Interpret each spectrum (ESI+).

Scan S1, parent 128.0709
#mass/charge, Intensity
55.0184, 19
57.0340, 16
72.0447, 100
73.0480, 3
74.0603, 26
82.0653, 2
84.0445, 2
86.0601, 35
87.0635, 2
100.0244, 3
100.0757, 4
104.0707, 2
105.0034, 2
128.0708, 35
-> The ion is C6H10NO2+. (p = 0.97). Retention time: 25 s.
Assigned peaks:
  55.0184: C3H3O+
  57.0340: C3H5O+
  72.0447: C3H6NO+
  74.0603: C3H8NO+
  86.0601: C4H8NO+
  128.0708: C6H10NO2+ precursor

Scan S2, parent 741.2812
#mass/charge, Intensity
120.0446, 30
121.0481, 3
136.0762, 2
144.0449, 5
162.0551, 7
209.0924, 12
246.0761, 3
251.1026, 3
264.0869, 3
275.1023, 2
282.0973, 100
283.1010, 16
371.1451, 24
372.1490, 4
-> Unknown. Retention time: 26 s.

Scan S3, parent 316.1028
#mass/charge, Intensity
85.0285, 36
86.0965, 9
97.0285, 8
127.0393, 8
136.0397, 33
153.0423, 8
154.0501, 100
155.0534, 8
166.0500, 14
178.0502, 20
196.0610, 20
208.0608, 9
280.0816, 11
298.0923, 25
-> Likely formula C13H17NO8 ([M+H]+, ion C13H18NO8+). (p = 1.00). Retention time: 33 s.
Possible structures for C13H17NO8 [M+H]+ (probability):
  11% O=C(O)c1cc(NC2OC(CO)C(O)C(O)C2O)ccc1O
  6% O=C(O)c1ccc(O)c(NC2OC(CO)C(O)C(O)C2O)c1 (in silico)
  3% O=C(O)c1ccc(NC2OC(CO)C(O)C(O)C2O)cc1O
  3% O=C(O)c1cccc(NOC2OC(CO)C(O)C(O)C2O)c1
  77% not listed
Assigned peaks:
  85.0285: C4H5O2+
  86.0965: C5H12N+
  97.0285: C5H5O2+
  127.0393: C6H7O3+
  136.0397: C7H6NO2+
  154.0501: C7H8NO3+
  166.0500: C8H8NO3+
  178.0502: C9H8NO3+
  196.0610: C9H10NO4+
  208.0608: C10H10NO4+
  280.0816: C13H14NO6+
  298.0923: C13H16NO7+

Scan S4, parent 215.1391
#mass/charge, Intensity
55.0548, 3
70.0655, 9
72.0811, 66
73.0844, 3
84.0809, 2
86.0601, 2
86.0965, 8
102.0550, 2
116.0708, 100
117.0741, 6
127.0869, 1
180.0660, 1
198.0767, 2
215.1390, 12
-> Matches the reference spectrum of Valylproline. Formula C10H18N2O3, ion [M+H]+, structure CC(C)C(N)C(=O)N1CCCC1C(=O)O. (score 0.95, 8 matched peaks). Retention time: 34 s.
Assigned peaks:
  55.0548: C4H7+
  70.0655: C4H8N+ pyrrolinium (proline/pyrrolidine immonium)
  72.0811: C4H10N+ valine immonium
  84.0809: C5H10N+
  86.0965: C5H12N+
  116.0708: C5H10NO2+ from *N1CCCC1C(=O)O
  215.1390: C10H19N2O3+ precursor

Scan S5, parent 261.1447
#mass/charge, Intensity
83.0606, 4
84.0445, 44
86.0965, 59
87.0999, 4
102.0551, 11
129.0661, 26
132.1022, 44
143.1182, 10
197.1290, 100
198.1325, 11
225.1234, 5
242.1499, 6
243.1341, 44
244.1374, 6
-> Likely formula C11H20N2O5 ([M+H]+, ion C11H21N2O5+). (p = 0.99). Retention time: 35 s.
Possible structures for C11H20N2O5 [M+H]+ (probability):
  43% glutamylisoleucine, CCC(C)C(NC(=O)C(N)CCC(=O)O)C(=O)O
  3% Glu-Leu, CC(C)CC(NC(=O)C(N)CCC(=O)O)C(=O)O
  3% gamma-Glu-Ile, CCC(C)C(NC(=O)CCC(N)C(=O)O)C(=O)O
  51% not listed
Assigned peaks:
  84.0445: C4H6NO+
  86.0965: C5H12N+
  102.0551: C4H8NO2+
  129.0661: C5H9N2O2+
  132.1022: C6H14NO2+
  143.1182: C7H15N2O+
  197.1290: C10H17N2O2+
  225.1234: C11H17N2O3+
  243.1341: C11H19N2O4+

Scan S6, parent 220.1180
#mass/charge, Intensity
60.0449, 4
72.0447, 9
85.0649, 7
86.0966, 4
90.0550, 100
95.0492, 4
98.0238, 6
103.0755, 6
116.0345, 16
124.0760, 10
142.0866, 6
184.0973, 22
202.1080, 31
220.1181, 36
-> C9H17NO5, seen as [M+H]+. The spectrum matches pantothenic acid, C(=O)(NCCC(=O)O)C(O)C(C)(C)CO (MSI level 2). Retention time: 35 s.
Assigned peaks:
  72.0447: C3H6NO+
  85.0649: C5H9O+
  86.0966: C5H12N+
  90.0550: C3H8NO2+
  95.0492: C6H7O+
  98.0238: C4H4NO2+
  103.0755: C5H11O2+ from *C(O)C(C)(C)CO
  116.0345: C4H6NO3+ from *C(=O)NCCC(=O)O
  124.0760: C7H10NO+
  142.0866: C7H12NO2+
  184.0973: C9H14NO3+
  202.1080: C9H16NO4+
  220.1181: C9H18NO5+ precursor

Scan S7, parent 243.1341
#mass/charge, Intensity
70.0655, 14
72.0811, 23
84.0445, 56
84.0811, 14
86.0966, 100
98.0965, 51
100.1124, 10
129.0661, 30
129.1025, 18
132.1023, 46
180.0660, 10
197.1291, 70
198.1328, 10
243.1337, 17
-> The ion is C11H19N2O4+. (p = 1.00). Retention time: 37 s.
Assigned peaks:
  70.0655: C4H8N+
  72.0811: C4H10N+
  84.0445: C4H6NO+
  84.0811: C5H10N+
  86.0966: C5H12N+
  98.0965: C6H12N+
  100.1124: C6H14N+
  129.0661: C5H9N2O2+
  129.1025: C6H13N2O+
  132.1023: C6H14NO2+
  180.0660: C9H10NO3+
  197.1291: C10H17N2O2+
  243.1337: C11H19N2O4+ precursor

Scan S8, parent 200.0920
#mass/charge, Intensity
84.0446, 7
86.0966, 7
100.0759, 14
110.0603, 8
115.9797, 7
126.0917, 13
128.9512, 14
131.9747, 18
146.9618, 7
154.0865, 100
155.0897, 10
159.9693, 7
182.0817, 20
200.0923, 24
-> Tentative composition C9H14NO4+. Class: Carboxylic acids and derivatives. (p = 0.88). Retention time: 37 s.
Assigned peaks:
  84.0446: C4H6NO+
  86.0966: C5H12N+
  100.0759: C5H10NO+
  110.0603: C6H8NO+
  126.0917: C7H12NO+
  154.0865: C8H12NO2+
  182.0817: C9H12NO3+
  200.0923: C9H14NO4+ precursor

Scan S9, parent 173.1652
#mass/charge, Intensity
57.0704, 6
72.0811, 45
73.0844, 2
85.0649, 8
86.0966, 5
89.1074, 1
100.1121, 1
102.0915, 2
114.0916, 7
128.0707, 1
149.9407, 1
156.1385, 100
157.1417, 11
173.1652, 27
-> Likely formula C9H20N2O ([M+H]+, ion C9H21N2O+). Class: Carboximidic acids and derivatives. (p = 0.99). Retention time: 38 s.
Assigned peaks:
  57.0704: C4H9+
  72.0811: C4H10N+
  85.0649: C5H9O+
  86.0966: C5H12N+
  114.0916: C6H12NO+
  156.1385: C9H18NO+
  173.1652: C9H21N2O+ precursor

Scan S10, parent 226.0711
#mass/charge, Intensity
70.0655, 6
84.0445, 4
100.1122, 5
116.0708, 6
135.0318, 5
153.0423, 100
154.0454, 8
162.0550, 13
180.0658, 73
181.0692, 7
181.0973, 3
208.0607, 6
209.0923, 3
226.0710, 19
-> Likely formula C10H11NO5 ([M+H]+, ion C10H12NO5+). Class: Carboxylic acids and derivatives. (p = 1.00). Retention time: 38 s.
Possible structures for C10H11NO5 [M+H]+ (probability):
  30% CC(Nc1cc(C(=O)O)ccc1O)C(=O)O
  70% not listed
Assigned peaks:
  70.0655: C4H8N+
  84.0445: C4H6NO+
  153.0423: C7H7NO3+•
  162.0550: C9H8NO2+
  180.0658: C9H10NO3+
  208.0607: C10H10NO4+
  226.0710: C10H12NO5+ precursor

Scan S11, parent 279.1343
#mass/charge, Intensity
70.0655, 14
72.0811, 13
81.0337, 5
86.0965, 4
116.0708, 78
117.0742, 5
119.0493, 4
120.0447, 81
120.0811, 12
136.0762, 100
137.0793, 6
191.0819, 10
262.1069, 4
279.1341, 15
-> Tentative: tyrosyl-proline (C14H18N2O4, [M+H]+), O=C(O)C1CCCN1C(=O)C(N)Cc1ccc(O)cc1, or a close isomer. Retention time: 39 s.
Assigned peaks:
  70.0655: C4H8N+
  72.0811: C4H10N+
  86.0965: C5H12N+
  116.0708: C5H10NO2+
  119.0493: C8H7O+
  120.0811: C8H10N+
  136.0762: C8H10NO+
  262.1069: C14H16NO4+
  279.1341: C14H19N2O4+ precursor

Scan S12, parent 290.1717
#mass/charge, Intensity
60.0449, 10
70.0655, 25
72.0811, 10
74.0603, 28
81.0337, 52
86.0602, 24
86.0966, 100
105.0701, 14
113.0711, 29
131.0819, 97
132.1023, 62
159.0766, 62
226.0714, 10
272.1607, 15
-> Likely formula C12H23N3O5 ([M+H]+, ion C12H24N3O5+). (p = 0.97). Retention time: 40 s.
Possible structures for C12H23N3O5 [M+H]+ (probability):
  14% Gly-Thr-Leu, CC(C)CC(NC(=O)C(NC(=O)CN)C(C)O)C(=O)O
  3% Gly-Thr-Ile, CCC(C)C(NC(=O)C(NC(=O)CN)C(C)O)C(=O)O
  83% not listed
Assigned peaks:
  60.0449: C2H6NO+
  70.0655: C4H8N+
  72.0811: C4H10N+
  74.0603: C3H8NO+
  81.0337: C5H5O+
  86.0602: C4H8NO+
  86.0966: C5H12N+
  105.0701: C8H9+
  113.0711: C5H9N2O+
  131.0819: C5H11N2O2+
  132.1023: C6H14NO2+
  159.0766: C6H11N2O3+
  272.1607: C12H22N3O4+

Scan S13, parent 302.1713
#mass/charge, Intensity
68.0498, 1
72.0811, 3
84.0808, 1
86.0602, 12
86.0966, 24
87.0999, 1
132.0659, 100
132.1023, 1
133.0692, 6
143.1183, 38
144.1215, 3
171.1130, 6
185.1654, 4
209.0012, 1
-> Likely formula C13H23N3O5 ([M+H]+, ion C13H24N3O5+). (p = 1.00). Retention time: 41 s.
Possible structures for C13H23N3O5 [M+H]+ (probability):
  27% CC(C)CC(NC(=O)CN)C(=O)N1CC(O)CC1C(=O)O
  6% CCC(C)C(NC(=O)CN)C(=O)N1CC(O)CC1C(=O)O (in silico)
  67% not listed
Assigned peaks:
  86.0602: C4H8NO+
  86.0966: C5H12N+
  132.0659: C5H10NO3+
  143.1183: C7H15N2O+
  171.1130: C8H15N2O2+

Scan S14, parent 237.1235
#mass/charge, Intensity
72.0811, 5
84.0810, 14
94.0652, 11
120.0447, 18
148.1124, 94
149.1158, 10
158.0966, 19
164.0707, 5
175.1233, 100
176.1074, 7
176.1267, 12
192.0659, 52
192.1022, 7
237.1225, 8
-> The ion is C12H17N2O3+. (p = 0.98). Retention time: 47 s.
Possible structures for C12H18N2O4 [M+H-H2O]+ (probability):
  15% pyrraline, NC(CCCCn1c(C=O)ccc1CO)C(=O)O
  85% not listed
Assigned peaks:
  72.0811: C4H10N+
  84.0810: C5H10N+
  94.0652: C6H8N+
  120.0447: C7H6NO+
  148.1124: C10H14N+
  158.0966: C11H12N+
  164.0707: C9H10NO2+
  175.1233: C11H15N2+
  176.1074: C11H14NO+
  192.0659: C10H10NO3+
  192.1022: C11H14NO2+
  237.1225: C12H17N2O3+ precursor

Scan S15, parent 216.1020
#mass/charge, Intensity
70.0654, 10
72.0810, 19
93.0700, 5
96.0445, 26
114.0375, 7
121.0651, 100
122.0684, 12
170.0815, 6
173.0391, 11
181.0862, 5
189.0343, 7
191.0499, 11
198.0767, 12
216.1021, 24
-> The ion is C13H14NO2+. (p = 1.00). Retention time: 50 s.
Assigned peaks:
  70.0654: C4H8N+
  93.0700: C7H9+
  96.0445: C5H6NO+
  121.0651: C8H9O+
  216.1021: C13H14NO2+ precursor

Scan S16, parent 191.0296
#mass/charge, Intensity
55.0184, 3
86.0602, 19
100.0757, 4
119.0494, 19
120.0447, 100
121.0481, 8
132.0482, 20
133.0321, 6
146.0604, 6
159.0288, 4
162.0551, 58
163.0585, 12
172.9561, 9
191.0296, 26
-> Unknown. Retention time: 52 s.

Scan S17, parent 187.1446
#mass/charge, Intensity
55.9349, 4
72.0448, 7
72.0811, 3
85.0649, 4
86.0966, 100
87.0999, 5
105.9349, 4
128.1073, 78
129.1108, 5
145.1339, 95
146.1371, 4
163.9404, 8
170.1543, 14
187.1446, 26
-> C9H18N2O2, seen as [M+H]+. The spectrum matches N-(5-acetamidopentyl)acetamide, CC(=O)NCCCCCNC(C)=O (MSI level 2). Retention time: 53 s.
Assigned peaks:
  72.0448: C3H6NO+
  86.0966: C5H12N+
  128.1073: C7H14NO+ from *CCCCCNC(C)=O
  145.1339: C7H17N2O+
  187.1446: C9H19N2O2+ precursor

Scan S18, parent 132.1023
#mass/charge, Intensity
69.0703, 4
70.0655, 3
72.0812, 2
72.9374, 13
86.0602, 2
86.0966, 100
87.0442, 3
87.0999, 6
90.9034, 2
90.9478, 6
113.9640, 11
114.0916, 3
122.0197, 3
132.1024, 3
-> Likely formula C6H13NO2 ([M+H]+, ion C6H14NO2+). (p = 0.99). Retention time: 54 s.
Possible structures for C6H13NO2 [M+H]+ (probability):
  29% Leucine, CC(C)CC(N)C(=O)O
  12% Isoleucine, CCC(C)C(N)C(=O)O
  5% Norleucine, CCCCC(N)C(=O)O
  54% not listed
Assigned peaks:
  69.0703: C5H9+
  86.0966: C5H12N+
  132.1024: C6H14NO2+ precursor

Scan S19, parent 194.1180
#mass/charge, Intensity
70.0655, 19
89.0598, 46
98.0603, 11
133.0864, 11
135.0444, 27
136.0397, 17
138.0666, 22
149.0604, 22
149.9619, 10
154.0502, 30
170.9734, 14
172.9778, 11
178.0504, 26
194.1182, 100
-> The ion is C11H16NO2+. (p = 0.99). Retention time: 55 s.
Assigned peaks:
  70.0655: C4H8N+
  98.0603: C5H8NO+
  135.0444: C8H7O2+
  136.0397: C7H6NO2+
  149.0604: C9H9O2+
  194.1182: C11H16NO2+ precursor

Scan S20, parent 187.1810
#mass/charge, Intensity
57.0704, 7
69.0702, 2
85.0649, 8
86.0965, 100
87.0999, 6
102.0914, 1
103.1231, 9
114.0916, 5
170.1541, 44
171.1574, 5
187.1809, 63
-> Likely formula C10H22N2O ([M+H]+, ion C10H23N2O+). (p = 0.99). Retention time: 56 s.
Possible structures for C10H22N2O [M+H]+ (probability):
  6% C5:0 Cadaverine, CCCCC(=O)NCCCCCN (in silico)
  5% N-(5-aminopentyl)-3-methylbutanamide, CC(C)CC(=O)NCCCCCN (in silico)
  89% not listed
Assigned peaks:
  57.0704: C4H9+
  85.0649: C5H9O+
  86.0965: C5H12N+
  103.1231: C5H15N2+
  114.0916: C6H12NO+
  170.1541: C10H20NO+
  187.1809: C10H23N2O+ precursor

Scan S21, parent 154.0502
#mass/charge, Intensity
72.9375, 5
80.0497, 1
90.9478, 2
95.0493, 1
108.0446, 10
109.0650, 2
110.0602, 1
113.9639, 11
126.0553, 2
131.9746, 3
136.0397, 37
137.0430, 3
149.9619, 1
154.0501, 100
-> Likely formula C7H7NO3 ([M+H]+, ion C7H8NO3+). (p = 0.96). Retention time: 59 s.
Possible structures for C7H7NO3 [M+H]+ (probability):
  16% 5-Aminosalicylic acid, Nc1ccc(O)c(C(=O)O)c1
  6% Iso-maleimycin, O=C1NC(=O)C2=C1CC(O)C2
  6% 2-Amino-5-hydroxybenzoic acid, Nc1ccc(O)cc1C(=O)O
  6% 3-Hydroxyanthranilic acid, Nc1c(O)cccc1C(=O)O
  66% not listed
Assigned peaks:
  108.0446: C6H6NO+
  126.0553: C6H8NO2+
  136.0397: C7H6NO2+
  154.0501: C7H8NO3+ precursor

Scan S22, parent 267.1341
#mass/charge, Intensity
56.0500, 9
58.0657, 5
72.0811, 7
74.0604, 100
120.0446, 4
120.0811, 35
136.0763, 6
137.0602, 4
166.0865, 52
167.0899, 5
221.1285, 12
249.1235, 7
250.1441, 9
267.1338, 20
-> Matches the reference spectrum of H-Thr-Phe-OH. Formula C13H18N2O4, ion [M+H]+, structure CC(O)C(N)C(=O)NC(Cc1ccccc1)C(=O)O. Retention time: 59 s.
Assigned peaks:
  56.0500: C3H6N+
  58.0657: C3H8N+
  72.0811: C4H10N+
  74.0604: C3H8NO+
  120.0811: C8H10N+ phenylalanine immonium
  136.0763: C8H10NO+
  137.0602: C8H9O2+
  166.0865: C9H12NO2+ from *NC(Cc1ccccc1)C(=O)O
  221.1285: C12H17N2O2+
  249.1235: C13H17N2O3+
  267.1338: C13H19N2O4+ precursor

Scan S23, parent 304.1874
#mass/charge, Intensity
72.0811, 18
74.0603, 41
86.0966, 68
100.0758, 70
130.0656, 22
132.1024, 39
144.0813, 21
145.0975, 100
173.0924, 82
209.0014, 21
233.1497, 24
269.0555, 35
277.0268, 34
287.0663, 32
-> Likely formula C13H25N3O5 ([M+H]+, ion C13H26N3O5+). (p = 0.95). Retention time: 60 s.
Possible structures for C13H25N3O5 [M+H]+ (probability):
  8% Thr-Ala-Ile, CCC(C)C(NC(=O)C(C)NC(=O)C(N)C(C)O)C(=O)O
  5% Thr-Ala-Leu, CC(C)CC(NC(=O)C(C)NC(=O)C(N)C(C)O)C(=O)O
  3% Ala-Thr-Ile, CCC(C)C(NC(=O)C(NC(=O)C(C)N)C(C)O)C(=O)O
  84% not listed
Assigned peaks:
  72.0811: C4H10N+
  74.0603: C3H8NO+
  86.0966: C5H12N+
  100.0758: C5H10NO+
  130.0656: C9H8N+
  132.1024: C6H14NO2+
  144.0813: C10H10N+
  145.0975: C6H13N2O2+
  173.0924: C7H13N2O3+
  233.1497: C10H21N2O4+

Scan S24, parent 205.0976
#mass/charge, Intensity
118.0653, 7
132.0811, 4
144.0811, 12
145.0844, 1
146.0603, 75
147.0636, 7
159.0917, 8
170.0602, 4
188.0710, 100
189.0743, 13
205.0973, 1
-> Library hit: Tryptophan; C11H12N2O2; [M+H]+; NC(Cc1c[nH]c2ccccc12)C(=O)O. The isomer O=C(O)CNCc1c[nH]c2ccccc12 fits about as well. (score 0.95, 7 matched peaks). Retention time: 61 s.
Assigned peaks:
  118.0653: C8H8N+
  132.0811: C9H10N+
  144.0811: C10H10N+
  146.0603: C9H8NO+
  159.0917: C10H11N2+
  170.0602: C11H8NO+
  188.0710: C11H10NO2+
  205.0973: C11H13N2O2+ precursor

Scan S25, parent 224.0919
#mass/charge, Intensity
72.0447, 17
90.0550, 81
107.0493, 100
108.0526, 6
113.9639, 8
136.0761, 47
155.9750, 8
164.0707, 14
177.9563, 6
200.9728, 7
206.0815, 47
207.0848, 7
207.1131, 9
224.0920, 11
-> Likely formula C11H13NO4 ([M+H]+, ion C11H14NO4+). (p = 0.98). Retention time: 63 s.
Possible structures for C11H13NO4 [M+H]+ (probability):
  13% 3-[[2-(4-hydroxyphenyl)acetyl]amino]propanoic acid, O=C(O)CCNC(=O)Cc1ccc(O)cc1 (in silico)
  87% not listed
Assigned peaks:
  72.0447: C3H6NO+
  90.0550: C3H8NO2+
  107.0493: C7H7O+
  136.0761: C8H10NO+
  164.0707: C9H10NO2+
  206.0815: C11H12NO3+
  224.0920: C11H14NO4+ precursor

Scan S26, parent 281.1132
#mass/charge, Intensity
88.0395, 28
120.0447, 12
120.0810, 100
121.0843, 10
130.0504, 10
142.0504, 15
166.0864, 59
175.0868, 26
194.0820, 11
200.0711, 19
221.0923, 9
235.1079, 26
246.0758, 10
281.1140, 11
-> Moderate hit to Asp-Phe, NC(CC(=O)O)C(O)=NC(Cc1ccccc1)C(=O)O; C13H16N2O5 as [M+H]+. The formula is firmer than the structure. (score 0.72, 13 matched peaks). Retention time: 64 s.
Assigned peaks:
  88.0395: C3H6NO2+
  120.0810: C8H10N+
  166.0864: C9H12NO2+
  175.0868: C10H11N2O+
  200.0711: C12H10NO2+
  221.0923: C11H13N2O3+
  235.1079: C12H15N2O3+
  246.0758: C13H12NO4+
  281.1140: C13H17N2O5+ precursor

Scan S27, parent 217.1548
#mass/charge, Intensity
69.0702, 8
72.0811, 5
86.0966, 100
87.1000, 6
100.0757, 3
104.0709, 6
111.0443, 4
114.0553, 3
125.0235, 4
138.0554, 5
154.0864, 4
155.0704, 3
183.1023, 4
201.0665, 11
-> Likely formula C10H20N2O3 ([M+H]+, ion C10H21N2O3+). (p = 0.94). Retention time: 64 s.
Assigned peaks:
  69.0702: C5H9+
  72.0811: C4H10N+
  86.0966: C5H12N+
  104.0709: C4H10NO2+
  111.0443: C6H7O2+

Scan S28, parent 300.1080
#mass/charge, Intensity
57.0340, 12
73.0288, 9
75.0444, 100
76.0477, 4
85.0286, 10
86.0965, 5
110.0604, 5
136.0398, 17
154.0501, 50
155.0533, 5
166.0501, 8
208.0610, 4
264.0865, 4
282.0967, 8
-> Likely formula C13H17NO7 ([M+H]+, ion C13H18NO7+). (p = 0.99). Retention time: 66 s.
Assigned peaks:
  57.0340: C3H5O+
  73.0288: C3H5O2+
  75.0444: C3H7O2+
  85.0286: C4H5O2+
  86.0965: C5H12N+
  110.0604: C6H8NO+
  136.0398: C7H6NO2+
  154.0501: C7H8NO3+
  166.0501: C8H8NO3+
  208.0610: C10H10NO4+
  282.0967: C13H16NO6+

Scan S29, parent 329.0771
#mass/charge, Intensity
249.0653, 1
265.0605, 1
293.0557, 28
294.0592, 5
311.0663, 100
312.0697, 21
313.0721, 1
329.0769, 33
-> Likely formula C16H12N2O6 ([M+H]+, ion C16H13N2O6+). (p = 0.94). Retention time: 68 s.
Possible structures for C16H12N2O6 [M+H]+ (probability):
  16% Actinocin, Cc1c2oc3c(C)ccc(C(=O)O)c3nc-2c(C(=O)O)c(N)c1=O
  10% O=C(O)c1cccc(N=CC=Nc2cccc(C(=O)O)c2O)c1O
  5% O=C(O)c1cc(N=CC=Nc2ccc(O)c(C(=O)O)c2)ccc1O
  4% O=C(O)c1ccc(N=CC=Nc2ccc(C(=O)O)c(O)c2)cc1O
  65% not listed
Assigned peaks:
  293.0557: C16H9N2O4+
  311.0663: C16H11N2O5+
  329.0769: C16H13N2O6+ precursor

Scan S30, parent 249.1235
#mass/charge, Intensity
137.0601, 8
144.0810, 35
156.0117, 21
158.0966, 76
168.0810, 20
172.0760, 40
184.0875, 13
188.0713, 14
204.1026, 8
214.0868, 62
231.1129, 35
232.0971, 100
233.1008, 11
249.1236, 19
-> Likely formula C13H16N2O3 ([M+H]+, ion C13H17N2O3+). (p = 0.78). Retention time: 75 s.
Possible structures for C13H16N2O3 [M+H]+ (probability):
  19% 2-amino-3-[2-(2-hydroxyethyl)-1H-indol-3-yl]propanoic acid, NC(Cc1c(CCO)[nH]c2ccccc12)C(=O)O
  3% NC(CC12OCCC1Nc1ccccc12)C(=O)O
  3% NC(CC12CCOC1Nc1ccccc12)C(=O)O
  75% not listed
Assigned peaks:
  137.0601: C8H9O2+
  144.0810: C10H10N+
  158.0966: C11H12N+
  168.0810: C12H10N+
  172.0760: C11H10NO+
  188.0713: C11H10NO2+
  204.1026: C12H14NO2+
  214.0868: C13H12NO2+
  231.1129: C13H15N2O2+
  232.0971: C13H14NO3+
  249.1236: C13H17N2O3+ precursor

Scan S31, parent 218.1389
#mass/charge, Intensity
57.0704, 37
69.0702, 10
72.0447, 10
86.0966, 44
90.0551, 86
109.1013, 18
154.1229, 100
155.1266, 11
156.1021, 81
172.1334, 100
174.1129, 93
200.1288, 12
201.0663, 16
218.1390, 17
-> The ion is C10H20NO4+. (p = 1.00). Retention time: 76 s.
Assigned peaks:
  57.0704: C4H9+
  69.0702: C5H9+
  72.0447: C3H6NO+
  86.0966: C5H12N+
  90.0551: C3H8NO2+
  109.1013: C8H13+
  154.1229: C9H16NO+
  156.1021: C8H14NO2+
  172.1334: C9H18NO2+
  174.1129: C8H16NO3+
  200.1288: C10H18NO3+
  218.1390: C10H20NO4+ precursor

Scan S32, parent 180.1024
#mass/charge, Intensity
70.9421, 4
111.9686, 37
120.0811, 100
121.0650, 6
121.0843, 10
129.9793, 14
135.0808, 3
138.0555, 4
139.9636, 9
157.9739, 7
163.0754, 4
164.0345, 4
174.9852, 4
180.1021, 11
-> Methyl l-phenylalaninate, COC(=O)C(N)Cc1ccccc1; C10H13NO2, [M+H]+. No standard was run. Class: Carboxylic acids and derivatives. (p = 0.97). Retention time: 81 s.
Possible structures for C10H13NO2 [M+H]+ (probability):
  97% Methyl l-phenylalaninate, COC(=O)C(N)Cc1ccccc1
  3% not listed
Assigned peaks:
  120.0811: C8H10N+ phenylalanine immonium
  121.0650: C8H9O+
  180.1021: C10H14NO2+ precursor

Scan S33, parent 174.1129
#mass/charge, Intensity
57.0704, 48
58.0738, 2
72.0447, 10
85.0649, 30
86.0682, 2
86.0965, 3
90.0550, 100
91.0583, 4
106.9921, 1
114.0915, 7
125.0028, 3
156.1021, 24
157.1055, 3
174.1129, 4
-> Likely formula C8H15NO3 ([M+H]+, ion C8H16NO3+). (p = 1.00). Retention time: 84 s.
Assigned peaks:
  57.0704: C4H9+
  72.0447: C3H6NO+
  85.0649: C5H9O+
  90.0550: C3H8NO2+
  114.0915: C6H12NO+
  156.1021: C8H14NO2+
  174.1129: C8H16NO3+ precursor

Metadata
Organism: Homo sapiens
Mass spectrometer: Q Exactive
Preparation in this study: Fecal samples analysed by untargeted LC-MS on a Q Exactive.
Material: feces
Clinical group: inflammatory bowel disease
Data set: IBD Stool Samples Metabolomics
Accession: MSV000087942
